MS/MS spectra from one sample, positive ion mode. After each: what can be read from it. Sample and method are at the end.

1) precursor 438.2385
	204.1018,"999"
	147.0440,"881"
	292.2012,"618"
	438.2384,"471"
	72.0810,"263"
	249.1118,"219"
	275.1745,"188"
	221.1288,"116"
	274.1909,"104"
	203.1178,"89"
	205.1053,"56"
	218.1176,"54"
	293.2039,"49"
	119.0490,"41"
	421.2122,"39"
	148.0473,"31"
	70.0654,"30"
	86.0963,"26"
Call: C25H31N3O4, [M+H]+: Dicoumaroyl Spermidine or an isomer (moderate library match). C(=O)(C=Cc1ccc(O)cc1)NCCCCNCCCNC(=O)C=Cc1ccc(O)cc1. (Benzene and substituted derivatives). RT 2.1 min.
Assigned peaks: 72.0810 C4H10N+; 119.0490 C8H7O+; 147.0440 C9H7O2+; 203.1178 C12H15N2O+; 204.1018 C12H14NO2+; 221.1288 C12H17N2O2+; 274.1909 C16H24N3O+; 275.1745 C16H23N2O2+; 292.2012 C16H26N3O2+; 421.2122 C25H29N2O4+ loss of NH3; 438.2384 precursor

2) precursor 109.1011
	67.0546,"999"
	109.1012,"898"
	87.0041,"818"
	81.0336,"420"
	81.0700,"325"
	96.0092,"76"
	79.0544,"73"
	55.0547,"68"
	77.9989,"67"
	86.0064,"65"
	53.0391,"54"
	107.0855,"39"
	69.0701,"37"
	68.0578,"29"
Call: Ion formula C8H13+; adduct and structure open. RT 2.2 min.
Assigned peaks: 53.0391 C4H5+ loss of C4H8; 55.0547 C4H7+ loss of C4H6; 67.0546 C5H7+ loss of C3H6; 79.0544 C6H7+ loss of C2H6; 81.0700 C6H9+ loss of C2H4; 109.1012 precursor

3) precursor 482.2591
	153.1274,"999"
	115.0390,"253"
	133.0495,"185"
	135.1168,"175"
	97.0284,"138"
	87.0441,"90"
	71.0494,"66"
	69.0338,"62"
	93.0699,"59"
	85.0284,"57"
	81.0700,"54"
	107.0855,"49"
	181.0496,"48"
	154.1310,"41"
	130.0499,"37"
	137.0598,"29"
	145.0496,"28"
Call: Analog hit: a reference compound | CC(O)C=CC1C(C)CC(OC2OC(COC3OCC(O)(CO)C3O)C(O)C(O)C2O)CC1(C)C | [M+NH4]+ | delta -42.0470 | -C3H6. Ion C21H40NO11+, neutral C21H36O11. The scaffold is a hypothesis. RT 2.2 min.
Assigned peaks: 69.0338 C4H5O+; 81.0700 C6H9+; 85.0284 C4H5O2+; 87.0441 C4H7O2+; 93.0699 C7H9+; 97.0284 C5H5O2+; 107.0855 C8H11+; 115.0390 C5H7O3+; 133.0495 C5H9O4+; 135.1168 C10H15+; 145.0496 C6H9O4+; 153.1274 C10H17O+

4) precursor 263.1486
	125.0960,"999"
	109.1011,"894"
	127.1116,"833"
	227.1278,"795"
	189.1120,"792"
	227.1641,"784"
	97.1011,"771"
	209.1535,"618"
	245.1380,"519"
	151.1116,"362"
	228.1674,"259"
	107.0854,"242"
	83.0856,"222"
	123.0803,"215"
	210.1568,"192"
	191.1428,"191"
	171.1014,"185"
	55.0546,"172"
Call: Ion C12H23O6+, likely [M+H]+ of C12H22O6; structure open. RT 2.2 min.
Assigned peaks: 55.0546 C4H7+; 83.0856 C6H11+; 97.1011 C7H13+; 107.0854 C8H11+; 109.1011 C8H13+; 123.0803 C8H11O+; 125.0960 C8H13O+; 127.1116 C8H15O+; 151.1116 C10H15O+; 171.1014 C9H15O3+ loss of C3H8O3; 189.1120 C9H17O4+ loss of C3H6O2; 227.1278 C12H19O4+ loss of 2 H2O; 245.1380 C12H21O5+ loss of H2O

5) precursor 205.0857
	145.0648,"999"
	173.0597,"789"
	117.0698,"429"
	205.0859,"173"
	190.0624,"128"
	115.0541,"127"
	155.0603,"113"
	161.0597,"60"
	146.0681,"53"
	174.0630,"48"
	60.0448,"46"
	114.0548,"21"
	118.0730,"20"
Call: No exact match. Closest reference: Sinapyl alcohol, COc1cc(C=CCO)cc(OC)c1O ([M+H-H2O]+ 193.0859), shifted by +12.0000 (+C). That gives C12H13O3+. The formula is firmer than the structure. RT 2.3 min.
Assigned peaks: 115.0541 C9H7+ loss of C3H6O3; 117.0698 C9H9+ loss of C3H4O3; 145.0648 C10H9O+ loss of C2H4O2; 161.0597 C10H9O2+ loss of C2H4O; 173.0597 C11H9O2+ loss of CH4O; 190.0624 C11H10O3+•; 205.0859 precursor

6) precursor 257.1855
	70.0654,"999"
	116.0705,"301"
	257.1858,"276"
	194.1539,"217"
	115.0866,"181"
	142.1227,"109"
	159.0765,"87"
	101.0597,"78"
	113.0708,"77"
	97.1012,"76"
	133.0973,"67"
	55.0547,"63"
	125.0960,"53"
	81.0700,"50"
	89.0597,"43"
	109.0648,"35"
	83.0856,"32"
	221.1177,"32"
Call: Ion formula C13H25N2O3+; adduct and structure open. Class: Carboxylic acids and derivatives. RT 2.0 min.
Assigned peaks: 55.0547 C4H7+; 70.0654 C4H8N+; 81.0700 C6H9+; 97.1012 C7H13+; 101.0597 C5H9O2+; 113.0708 C5H9N2O+; 115.0866 C5H11N2O+; 116.0705 C5H10NO2+; 125.0960 C8H13O+; 133.0973 C5H13N2O2+; 142.1227 C8H16NO+; 159.0765 C6H11N2O3+ loss of C7H14; 194.1539 C12H20NO+ loss of CH5NO2; 257.1858 precursor

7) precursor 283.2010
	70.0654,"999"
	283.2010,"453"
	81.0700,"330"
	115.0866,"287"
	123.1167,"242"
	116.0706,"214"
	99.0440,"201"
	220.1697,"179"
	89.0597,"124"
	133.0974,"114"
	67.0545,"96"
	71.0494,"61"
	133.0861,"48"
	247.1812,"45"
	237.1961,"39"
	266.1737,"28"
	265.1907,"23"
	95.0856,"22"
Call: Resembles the [M+H]+ spectrum of FA 8:1 amide of ornithine (m/z 257.1860); the precursor differs by +C2H2. Likely C15H26N2O3, observed as [M+H]+. The link is tentative. RT 2.3 min.
Assigned peaks: 70.0654 C4H8N+; 71.0494 C4H7O+; 81.0700 C6H9+; 95.0856 C7H11+; 99.0440 C5H7O2+; 115.0866 C5H11N2O+; 116.0706 C5H10NO2+; 123.1167 C9H15+; 133.0974 C5H13N2O2+; 220.1697 C14H22NO+ loss of CH5NO2; 283.2010 precursor

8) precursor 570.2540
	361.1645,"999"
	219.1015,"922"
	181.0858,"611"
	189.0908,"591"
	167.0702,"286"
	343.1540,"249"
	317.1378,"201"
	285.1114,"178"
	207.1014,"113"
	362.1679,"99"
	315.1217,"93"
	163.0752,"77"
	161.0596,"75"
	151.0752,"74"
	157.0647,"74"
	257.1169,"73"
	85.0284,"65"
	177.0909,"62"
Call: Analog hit: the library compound | COc1ccc(C2Oc3c(OC)cc(CCCO)cc3C2COC2OC(CO)C(O)C(O)C2O)cc1OC | [M+NH4]+ | delta +15.9949 | +O. Likely C27H36O12, observed as [M+NH4]+. The link is tentative. RT 2.1 min.
Assigned peaks: 85.0284 C4H5O2+; 151.0752 C9H11O2+; 157.0647 C11H9O+; 161.0596 C10H9O2+; 163.0752 C10H11O2+; 167.0702 C9H11O3+; 177.0909 C11H13O2+; 181.0858 C10H13O3+; 189.0908 C12H13O2+; 207.1014 C12H15O3+; 257.1169 C16H17O3+; 285.1114 C17H17O4+; 315.1217 C18H19O5+; 317.1378 C18H21O5+; 343.1540 C20H23O5+; 361.1645 C20H25O6+

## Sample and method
Source given for the study: environmental samples
MS platform: Q Exactive
Preparation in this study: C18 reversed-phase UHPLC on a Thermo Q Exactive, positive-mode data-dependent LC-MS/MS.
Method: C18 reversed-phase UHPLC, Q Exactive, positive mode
Data set: EMP 500 Metabolomics
Accession: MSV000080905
